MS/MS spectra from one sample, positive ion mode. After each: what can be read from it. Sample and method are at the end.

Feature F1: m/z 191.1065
S, >30%: [163.1115 [C11H15O+ loss of CO], 191.1064 [C12H15O2+ precursor], 131.0854 [C10H11+ loss of C2H4O2], 145.1010 [C11H13+ loss of CH2O2], 149.0959 [C10H13O+ loss of C2H2O]]
M, 5-30%: [135.1166 [C10H15+ loss of C2O2], 173.0961 [C12H13O+ loss of H2O], 147.0801 [C10H11O+ loss of C2H4O], 67.0544 [C5H7+], 107.0855 [C8H11+ loss of C4H4O2]]
Assignment: Ion formula C12H15O2+; adduct and structure open. (p = 1.00). Elutes at 2.6 min.

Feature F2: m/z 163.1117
S, >30%: [163.1116 [C11H15O+ precursor], 135.1166 [C10H15+ loss of CO]]
M, 5-30%: [119.0854 [C9H11+ loss of C2H4O], 93.0698 [C7H9+ loss of C4H6O], 107.0854 [C8H11+ loss of C3H4O], 79.0543 [C6H7+ loss of C5H8O], 145.1010 [C11H13+ loss of H2O], 81.0700 [C6H9+ loss of C5H6O], 67.0545 [C5H7+ loss of C6H8O], 91.0540 [C7H7+ loss of C4H8O]]
Assignment: Ion formula C11H15O+; adduct and structure open. (p = 1.00). Elutes at 2.7 min.

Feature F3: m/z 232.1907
S, >30%: [232.1904 [C12H26NO3+ precursor], 112.0755 [C6H10NO+], 214.1801 [C12H24NO2+ loss of H2O]]
M, 5-30%: [101.0598 [C5H9O2+], 84.0810 [C5H10N+], 196.1694 [C12H22NO+ loss of 2 H2O], 114.1278 [C7H16N+], 55.0546 [C4H7+], 130.0862 [C6H12NO2+], 100.0756 [C5H10NO+]]
Assignment: C12H26NO3+; most likely C12H25NO3 as [M+H]+. No structure assigned. (p = 0.99). Elutes at 2.7 min.

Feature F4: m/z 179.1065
S, >30%: [119.0854 [C9H11+ loss of C2H4O2], 133.1010 [C10H13+ loss of CH2O2]]
M, 5-30%: [179.1063 [C11H15O2+ precursor], 91.0541 [C7H7+ loss of C4H8O2], 161.0959 [C11H13O+ loss of H2O], 137.0958 [C9H13O+ loss of C2H2O], 105.0698 [C8H9+ loss of C3H6O2], 120.0888, 117.0699 [C9H9+ loss of C2H6O2]]
W, <5%: [56.9652]
Assignment: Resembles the [M+H-H2O]+ spectrum of 3-hydroxy-4,6-nonadienoic acid (CCC=CC=CC(O)CC(=O)O, m/z 153.0910); the precursor differs by +C2H2. That gives C11H15O2+. Probably C2H2 more (two carbons and a double bond); the site is not known. Treat the relationship as a lead only. Elutes at 2.7 min.

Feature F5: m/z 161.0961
S, >30%: [161.0959 [C11H13O+ precursor], 91.0542 [C7H7+ loss of C4H6O], 119.0854 [C9H11+ loss of C2H2O]]
M, 5-30%: [133.1010 [C10H13+ loss of CO], 105.0698 [C8H9+ loss of C3H4O], 117.0697 [C9H9+ loss of C2H4O], 143.0851 [C11H11+ loss of H2O], 131.0852 [C10H11+ loss of CH2O], 128.0620 [C10H8+•], 67.0545 [C5H7+ loss of C6H6O]]
Assignment: Ion formula C11H13O+; adduct and structure open. (p = 1.00). Elutes at 2.7 min.

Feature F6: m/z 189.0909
S, >30%: [161.0959 [C11H13O+ loss of CO], 189.0904 [C12H13O2+ precursor], 143.0854 [C11H11+ loss of CH2O2]]
M, 5-30%: [91.0542 [C7H7+ loss of C5H6O2], 133.1010 [C10H13+ loss of C2O2], 162.0547, 105.0696 [C8H9+ loss of C4H4O2], 145.1014 [C11H13+ loss of CO2], 171.0802 [C12H11O+ loss of H2O], 133.0648 [C9H9O+ loss of C3H4O]]
Assignment: Ion formula C12H13O2+; adduct and structure open. (p = 1.00). Elutes at 2.7 min.
Possible structures for C12H14O3 [M+H-H2O]+ (probability): 7-(5-oxocyclopenten-1-yl)hept-5-ynoic acid, O=C(O)CCCC#CCC1=CCCC1=O (7%) | 9-butylidene-8,10-dioxatricyclo[4.3.1.01,6]dec-4-en-7-one, CCCC=C1OC(=O)C23C=CCCC12O3 (3%) | not listed (90%)

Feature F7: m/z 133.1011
S, >30%: [133.1010 [C10H13+ precursor], 105.0698 [C8H9+ loss of C2H4], 91.0541 [C7H7+ loss of C3H6]]
M, 5-30%: [67.0545 [C5H7+ loss of C5H6], 79.0542 [C6H7+ loss of C4H6], 86.0964, 74.0237]
W, <5%: [92.0574, 106.0730, 131.0853]
Assignment: Ion formula C10H13+; adduct and structure open. (p = 1.00). Elutes at 2.7 min.

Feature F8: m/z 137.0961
S, >30%: [137.0960 [C9H13O+ precursor]]
M, 5-30%: [91.0541 [C7H7+ loss of C2H6O], 119.0853 [C9H11+ loss of H2O], 67.0545 [C5H7+ loss of C4H6O], 93.0697 [C7H9+ loss of C2H4O], 95.0854 [C7H11+ loss of C2H2O], 109.1011 [C8H13+ loss of CO], 109.0648 [C7H9O+ loss of C2H4]]
W, <5%: [96.0443, 114.9707]
Assignment: Ion formula C9H13O+; adduct and structure open. (p = 1.00). Elutes at 2.7 min.

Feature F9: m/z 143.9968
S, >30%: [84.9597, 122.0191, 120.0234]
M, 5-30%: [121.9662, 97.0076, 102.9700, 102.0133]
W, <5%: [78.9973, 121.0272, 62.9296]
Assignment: Unassigned. Elutes at 2.8 min.

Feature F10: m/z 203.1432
S, >30%: [159.1167 [C12H15+ loss of C2H4O], 119.0855 [C9H11+ loss of C5H8O], 203.1425 [C14H19O+ precursor]]
M, 5-30%: [185.1330 [C14H17+ loss of H2O], 160.1200]
W, <5%: [157.1012, 105.0697, 161.1323]
Assignment: Ion formula C14H19O+; adduct and structure open. Possibly formed in the source. (p = 0.99). Elutes at 2.9 min.

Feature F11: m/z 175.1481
S, >30%: [119.0854 [C9H11+ loss of C4H8], 175.1479 [C13H19+ precursor]]
M, 5-30%: [133.1010 [C10H13+ loss of C3H6], 147.1167 [C11H15+ loss of C2H4], 105.0699 [C8H9+ loss of C5H10], 81.0699 [C6H9+ loss of C7H10]]
W, <5%: [160.0882, 69.0702, 134.0596, 79.0540]
Assignment: Ion formula C13H19+; adduct and structure open. (p = 1.00). Elutes at 2.9 min.

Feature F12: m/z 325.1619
S, >30%: [263.1615 [C14H24NaO3+ loss of CH2O3], 325.1597 [C15H26NaO6+ precursor]]
M, 5-30%: [307.1499 [C15H24NaO5+ loss of H2O], 264.1641]
W, <5%: [308.0922, 177.0138, 54.9816, 88.0982]
Assignment: C15H26NaO6+; most likely C15H26O6 as [M+Na]+. No structure assigned. (p = 0.99). Elutes at 2.9 min.

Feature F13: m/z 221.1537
S, >30%: [161.1323 [C12H17+ loss of C2H4O2]]
M, 5-30%: [221.1534 [C14H21O2+ precursor], 119.0856 [C9H11+], 121.1012 [C9H13+], 133.1015 [C10H13+ loss of C4H8O2], 175.1483 [C13H19+ loss of CH2O2], 105.0702 [C8H9+], 107.0856 [C8H11+], 159.1171 [C12H15+ loss of C2H6O2], 203.1439]
Assignment: C14H21O2+; most likely C14H20O2 as [M+H]+. No structure assigned. (p = 0.83). Elutes at 2.9 min.

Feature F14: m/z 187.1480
S, >30%: [187.1478 [C14H19+ precursor], 145.1010 [C11H13+ loss of C3H6], 131.0854 [C10H11+ loss of C4H8]]
M, 5-30%: [88.0216, 57.0704 [C4H9+], 105.0696 [C8H9+ loss of C6H10], 146.1045]
W, <5%: [159.1170 [C12H15+ loss of C2H4], 152.0308, 117.0696]
Assignment: Ion formula C14H19+; adduct and structure open. (p = 1.00). Elutes at 3.0 min.

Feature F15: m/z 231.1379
S, >30%: [189.1272 [C13H17O+ loss of C2H2O], 231.1376 [C15H19O2+ precursor]]
M, 5-30%: [161.1320 [C12H17+ loss of C3H2O2], 203.1430 [C14H19O+ loss of CO], 185.1326 [C14H17+ loss of CH2O2], 190.1303, 171.1166 [C13H15+ loss of C2H4O2], 119.0853 [C9H11+]]
W, <5%: [105.0694, 133.1008]
Assignment: Ion formula C15H19O2+; adduct and structure open. (p = 1.00). Elutes at 3.0 min.

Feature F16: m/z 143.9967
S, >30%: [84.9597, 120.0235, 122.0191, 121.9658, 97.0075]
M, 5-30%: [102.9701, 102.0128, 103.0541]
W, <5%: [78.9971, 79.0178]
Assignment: Not annotated. Elutes at 3.0 min.

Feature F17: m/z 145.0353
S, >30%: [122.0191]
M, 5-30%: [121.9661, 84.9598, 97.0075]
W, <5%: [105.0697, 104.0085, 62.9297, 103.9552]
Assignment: Unknown. Elutes at 3.0 min.

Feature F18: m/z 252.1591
S, >30%: [252.1587 [C14H22NO3+ precursor], 206.1534 [C13H20NO+ loss of CH2O2], 234.1493 [C14H20NO2+ loss of H2O]]
W, <5%: [149.0834, 231.0620, 58.9840]
Assignment: C14H22NO3+; most likely C14H21NO3 as [M+H]+. No structure assigned. (p = 0.93). Elutes at 3.0 min.
Possible structures for C14H21NO3 [M+H]+ (probability): CC(C)CC(NCCc1ccc(O)cc1)C(=O)O (10%) | 8-(5-hydroxy-6-methyl-2-pyridinyl)octanoic acid, Cc1nc(CCCCCCCC(=O)O)ccc1O (6%) | 2-[(2-hydroxy-2-phenylethyl)amino]-4-methylpentanoic acid, CC(C)CC(NCC(O)c1ccccc1)C(=O)O (5%) | not listed (79%)

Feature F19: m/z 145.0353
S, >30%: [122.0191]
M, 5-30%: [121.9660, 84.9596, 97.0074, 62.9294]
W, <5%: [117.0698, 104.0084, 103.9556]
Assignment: No confident match or formula. Elutes at 3.2 min.

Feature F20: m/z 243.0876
S, >30%: [243.0872 [C12H11N4O2+ precursor]]
M, 5-30%: [172.0869 [C10H10N3+ loss of C2HNO2], 216.0768 [C11H10N3O2+ loss of HCN]]
W, <5%: [198.0663 [C11H8N3O+ loss of CH3NO], 200.0829, 106.0141, 162.1510]
Assignment: lumichrome, Cc1cc2nc3[nH]c(=O)[nH]c(=O)c3nc2cc1C; C12H10N4O2, [M+H]+. No standard was run. Class: Pteridines and derivatives. (p = 0.94). Elutes at 3.2 min.
Possible structures for C12H10N4O2 [M+H]+ (probability): lumichrome, Cc1cc2nc3[nH]c(=O)[nH]c(=O)c3nc2cc1C (94%) | not listed (6%)

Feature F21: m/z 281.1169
S, >30%: [281.1164 [C18H17O3+ precursor], 107.0490 [C7H7O+], 263.1060 [C18H15O2+ loss of H2O], 187.0751 [C12H11O2+ loss of C6H6O]]
M, 5-30%: [133.0647 [C9H9O+], 161.0595 [C10H9O2+], 145.0644 [C10H9O+], 239.1071 [C16H15O2+ loss of C2H2O]]
W, <5%: [159.0799, 235.1123]
Assignment: Ion formula C18H17O3+; adduct and structure open. (p = 1.00). Elutes at 3.2 min.

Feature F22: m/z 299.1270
S, >30%: [281.1167 [C18H17O3+ loss of H2O], 263.1064 [C18H15O2+ loss of 2 H2O], 107.0490 [C7H7O+], 187.0760 [C12H11O2+], 133.0646 [C9H9O+]]
M, 5-30%: [145.0648 [C10H9O+], 161.0597 [C10H9O2+], 253.0839, 225.0899, 257.0826]
Assignment: Formula C18H18O4, ion [M+H]+. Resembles Enterolactone (O=C1OCC(Cc2cccc(O)c2)C1Cc1cccc(O)c1) but not peak for peak; possibly an isomer. Elutes at 3.2 min.

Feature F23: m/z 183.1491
S, >30%: [72.0809 [C4H10N+], 136.0754]
M, 5-30%: [164.0704, 118.9673, 165.0727, 113.9636, 137.0782]
W, <5%: [57.0702 [C4H9+], 68.9786]
Assignment: Ion formula C10H19N2O+; adduct and structure open. (p = 0.98). Elutes at 3.3 min.

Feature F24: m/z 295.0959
S, >30%: [295.0958 [C18H15O4+ precursor], 267.1010 [C17H15O3+ loss of CO]]
M, 5-30%: [249.0905 [C17H13O2+ loss of CH2O2], 253.0855 [C16H13O3+ loss of C2H2O], 225.0908 [C15H13O2+ loss of C3H2O2], 221.0959 [C16H13O+ loss of C2H2O3], 277.0851 [C18H13O3+ loss of H2O]]
W, <5%: [268.1046, 207.0804 [C15H11O+ loss of C3H4O3], 239.1068 [C16H15O2+ loss of C2O2]]
Assignment: Ion formula C18H15O4+; adduct and structure open. (p = 1.00). Elutes at 3.4 min.

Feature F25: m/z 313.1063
S, >30%: [295.0956 [C18H15O4+ loss of H2O], 253.0854 [C16H13O3+ loss of C2H4O2], 313.1060 [C18H17O5+ precursor], 267.1009 [C17H15O3+ loss of CH2O2], 225.0909 [C15H13O2+ loss of C3H4O3]]
M, 5-30%: [249.0909 [C17H13O2+ loss of CH2O2 + H2O], 296.0997, 271.0964 [C16H15O4+ loss of C2H2O], 254.0881, 221.0961 [C16H13O+ loss of C2H4O4]]
Assignment: C18H17O5+; most likely C18H16O5 as [M+H]+. No structure assigned. (p = 0.90). Elutes at 3.4 min.

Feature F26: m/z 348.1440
S, >30%: [295.0958 [C18H15O4+ loss of 2 H2O + NH3]]
M, 5-30%: [267.1015 [C17H15O3+ loss of CH7NO3], 296.0989, 249.0901 [C17H13O2+ loss of CH9NO4]]
W, <5%: [313.1063 [C18H17O5+ loss of H2O + NH3], 221.0957, 277.0855, 225.0907, 105.0700, 147.1177]
Assignment: Ion formula C18H22NO6+; adduct and structure open. (p = 0.99). Elutes at 3.4 min.

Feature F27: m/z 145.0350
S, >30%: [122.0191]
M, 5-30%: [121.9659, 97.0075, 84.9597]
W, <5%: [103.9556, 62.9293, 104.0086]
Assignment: Unknown. Elutes at 3.4 min.

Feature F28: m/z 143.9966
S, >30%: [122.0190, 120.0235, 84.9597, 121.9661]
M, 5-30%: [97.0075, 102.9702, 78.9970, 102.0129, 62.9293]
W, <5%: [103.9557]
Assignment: Not annotated. Elutes at 3.4 min.

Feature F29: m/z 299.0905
S, >30%: [107.0490 [C7H7O+]]
M, 5-30%: [253.0851 [C16H13O3+ loss of CH2O2], 239.0710 [C15H11O3+ loss of C2H4O2], 281.0803 [C17H13O4+ loss of H2O]]
W, <5%: [187.0387 [C11H7O3+], 235.0742, 170.0634, 232.7974, 166.1083, 246.1757]
Assignment: Ion formula C17H15O5+; adduct and structure open. (p = 1.00). Elutes at 3.5 min.

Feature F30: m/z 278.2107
S, >30%: [278.2112 [C17H28NO2+ precursor], 178.1590 [C12H20N+]]
M, 5-30%: [101.0596 [C5H9O2+], 55.0547 [C4H7+]]
W, <5%: [135.1164 [C10H15+], 80.9484, 83.0492 [C5H7O+], 98.0697, 122.1394, 73.0723]
Assignment: Ion formula C17H28NO2+; adduct and structure open. (p = 1.00). Elutes at 3.5 min.

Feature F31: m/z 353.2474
S, >30%: [353.2477 [C24H33O2+ precursor], 211.1480 [C16H19+]]
M, 5-30%: [335.2341, 157.1015 [C12H13+], 271.1693 [C18H23O2+ loss of C6H10], 253.1583 [C18H21O+], 252.1859 [C19H24+•], 317.2274 [C24H29+ loss of 2 H2O], 281.0732, 89.0162]
Assignment: Ion formula C24H33O2+; adduct and structure open. (p = 0.94). Elutes at 3.6 min.
Possible structures (probability): 3-oxochola-4,6-dien-24-oate, CC(CCC(=O)O)C1CCC2C3C=CC4=CC(=O)CCC4(C)C3CCC12C as [M+H-H2O]+ (30%) | C=CC1CC2=CC(=O)CCC2C2CCC3(CC)C(CCC34C=CCO4)C12 as [M+H]+ (16%) | C=C(C)C1=C2C=C3C(CC2(C)CC1=O)C(C)CCC1(C=O)C(C)CCC31 as [M+H]+ (3%) | not listed (51%)

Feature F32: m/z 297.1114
S, >30%: [133.0646 [C9H9O+]]
M, 5-30%: [149.0593 [C9H9O2+], 297.1111 [C18H17O4+ precursor], 232.9280, 279.1012 [C18H15O3+ loss of H2O], 165.0544 [C9H9O3+]]
W, <5%: [250.9389, 105.0703, 123.0439, 107.0488]
Assignment: Ion formula C18H17O4+; adduct and structure open. (p = 1.00). Elutes at 3.6 min.

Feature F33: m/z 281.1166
S, >30%: [133.0646 [C9H9O+]]
M, 5-30%: [281.1164 [C18H17O3+ precursor], 263.1060 [C18H15O2+ loss of H2O], 149.0596 [C9H9O2+]]
W, <5%: [245.0975, 107.0489, 134.0681, 238.9214, 174.0869]
Assignment: Ion formula C18H17O3+; adduct and structure open. Class: Furanoid lignans. (p = 0.98). Elutes at 3.6 min.
Possible structures for C18H18O4 [M+H-H2O]+ (probability): Enterolactone, O=C1OCC(Cc2cccc(O)c2)C1Cc1cccc(O)c1 (30%) | not listed (70%)

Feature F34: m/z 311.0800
S, >30%: [311.0802 [C12H15N4O4S+ precursor], 156.0767 [C6H10N3O2+], 156.0113 [C6H6NO2S+], 108.0443 [C6H6NO+]]
M, 5-30%: [245.1030 [C12H13N4O2+ loss of H2O2S], 218.0230 [C6H8N3O4S+ loss of C6H7N], 92.0493 [C6H6N+], 68.0498, 155.0689]
W, <5%: [154.0609 [C6H8N3O2+]]
Assignment: Level 2: Sulfadimethoxine | C12H14N4O4S | [M+H]+ | COc1cc(NS(=O)(=O)c2ccc(N)cc2)nc(OC)n1 Could also be Sulfadoxine (COc1ncnc(NS(=O)(=O)c2ccc(N)cc2)c1OC). Elutes at 3.6 min.

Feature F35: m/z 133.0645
S, >30%: [133.0647 [C9H9O+ precursor]]
M, 5-30%: [105.0698 [C8H9+ loss of CO], 91.0542 [C7H7+ loss of C2H2O]]
W, <5%: [115.0541 [C9H7+ loss of H2O], 72.9372, 55.0183 [C3H3O+ loss of C6H6], 86.0965, 79.0544 [C6H7+ loss of C3H2O], 103.0540 [C8H7+ loss of CH2O], 77.0717]
Assignment: Ion formula C9H9O+; adduct and structure open. (p = 1.00). Elutes at 3.6 min.

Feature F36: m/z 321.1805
S, >30%: [168.1018 [C9H14NO2+], 150.0911 [C9H12NO+], 108.0808 [C7H10N+], 178.0863 [C10H12NO2+], 126.0915 [C7H12NO+], 275.1747 [C16H23N2O2+ loss of CH2O2]]
M, 5-30%: [303.1706 [C17H23N2O3+ loss of H2O], 136.0755 [C8H10NO+], 196.0965 [C10H14NO3+], 83.0854 [C6H11+]]
Assignment: C17H25N2O4+; most likely C17H24N2O4 as [M+H]+. No structure assigned. (p = 0.92). Elutes at 3.7 min.

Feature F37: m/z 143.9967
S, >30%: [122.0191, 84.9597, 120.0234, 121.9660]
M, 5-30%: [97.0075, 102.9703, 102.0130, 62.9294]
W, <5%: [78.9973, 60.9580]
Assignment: Unknown. Elutes at 3.7 min.

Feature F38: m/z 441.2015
S, >30%: [177.0548 [C10H9O3+ feruloyl acylium]]
M, 5-30%: [145.0284 [C9H5O2+], 265.1542 [C14H21N2O3+]]
W, <5%: [208.1154, 187.0355, 186.8770, 65.9089, 58.0310, 66.0491]
Assignment: Diferuloyl putrescine, COc1cc(C=CC(=O)NCCCCNC(=O)C=Cc2ccc(O)c(OC)c2)ccc1O; C24H28N2O6, [M+H]+. No standard was run. Class: Cinnamic acids and derivatives. (p = 0.92). Elutes at 3.8 min.
Possible structures for C24H28N2O6 [M+H]+ (probability): Diferuloyl putrescine, COc1cc(C=CC(=O)NCCCCNC(=O)C=Cc2ccc(O)c(OC)c2)ccc1O (92%) | not listed (8%)

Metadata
Species: Rattus norvegicus
Instrument: Q Exactive
Preparation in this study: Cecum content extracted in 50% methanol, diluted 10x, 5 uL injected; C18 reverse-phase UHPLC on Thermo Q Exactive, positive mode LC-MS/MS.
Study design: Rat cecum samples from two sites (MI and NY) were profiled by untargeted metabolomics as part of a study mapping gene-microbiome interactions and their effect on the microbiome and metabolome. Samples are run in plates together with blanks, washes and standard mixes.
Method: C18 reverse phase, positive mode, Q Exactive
Extract: 50% MeOH
Material: cecum
Setting: site MI
Title: CMI - SEED - Cecum Metabolomics
